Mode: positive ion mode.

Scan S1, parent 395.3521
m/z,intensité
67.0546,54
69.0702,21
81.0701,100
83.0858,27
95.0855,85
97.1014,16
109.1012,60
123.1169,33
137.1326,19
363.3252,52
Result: Ion formula C25H47O3+; adduct and structure open. Class: Fatty Acyls. Confidence 1.00. Observed at 9.4 min.
Annotated peaks: 363.3252: C24H43O2+; 137.1326: C10H17+; 123.1169: C9H15+; 109.1012: C8H13+; 97.1014: C7H13+; 95.0855: C7H11+; 83.0858: C6H11+; 81.0701: C6H9+; 69.0702: C5H9+; 67.0546: C5H7+

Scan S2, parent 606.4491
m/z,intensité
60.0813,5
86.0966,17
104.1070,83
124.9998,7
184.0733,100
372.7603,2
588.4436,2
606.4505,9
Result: LPC 24:1, C32H64NO7P, [M+H]+; lysophosphatidylcholine by its class-specific fragments. Double-bond position and branching are not determined. Observed at 8.9 min.
Annotated peaks: 606.4505: C32H65NO7P+ precursor; 184.0733: C5H15NO4P+; 124.9998: C2H6O4P+; 104.1070: C5H14NO+; 86.0966: C5H12N+; 60.0813: C3H10N+

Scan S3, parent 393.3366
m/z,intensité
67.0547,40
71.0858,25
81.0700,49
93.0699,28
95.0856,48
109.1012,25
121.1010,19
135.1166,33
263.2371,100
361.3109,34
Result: Tentative composition C25H45O3+. Confidence 0.61. Observed at 9.2 min.
Annotated peaks: 361.3109: C24H41O2+; 263.2371: C18H31O+; 135.1166: C10H15+; 121.1010: C9H13+; 109.1012: C8H13+; 95.0856: C7H11+; 93.0699: C7H9+; 81.0700: C6H9+; 71.0858: C5H11+; 67.0547: C5H7+

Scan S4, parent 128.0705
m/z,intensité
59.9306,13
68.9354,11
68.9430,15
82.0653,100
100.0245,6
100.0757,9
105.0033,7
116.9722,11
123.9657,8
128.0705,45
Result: Ion formula C6H10NO2+; adduct and structure open. Class: Carboxylic acids and derivatives. Confidence 0.95. Observed at 12.4 min.
Annotated peaks: 128.0705: C6H10NO2+ precursor; 100.0757: C5H10NO+; 82.0653: C5H8N+

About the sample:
Source given for the study: environmental samples
Mass spectrometer: Q Exactive
Study design: Environmental samples from many habitats (soil, sediment, water, plants, animals) contributed to the Earth Microbiome Project were profiled by untargeted LC-MS/MS. The design is a cross-habitat survey without a single intervention; blanks and QC mixes are included.
Preparation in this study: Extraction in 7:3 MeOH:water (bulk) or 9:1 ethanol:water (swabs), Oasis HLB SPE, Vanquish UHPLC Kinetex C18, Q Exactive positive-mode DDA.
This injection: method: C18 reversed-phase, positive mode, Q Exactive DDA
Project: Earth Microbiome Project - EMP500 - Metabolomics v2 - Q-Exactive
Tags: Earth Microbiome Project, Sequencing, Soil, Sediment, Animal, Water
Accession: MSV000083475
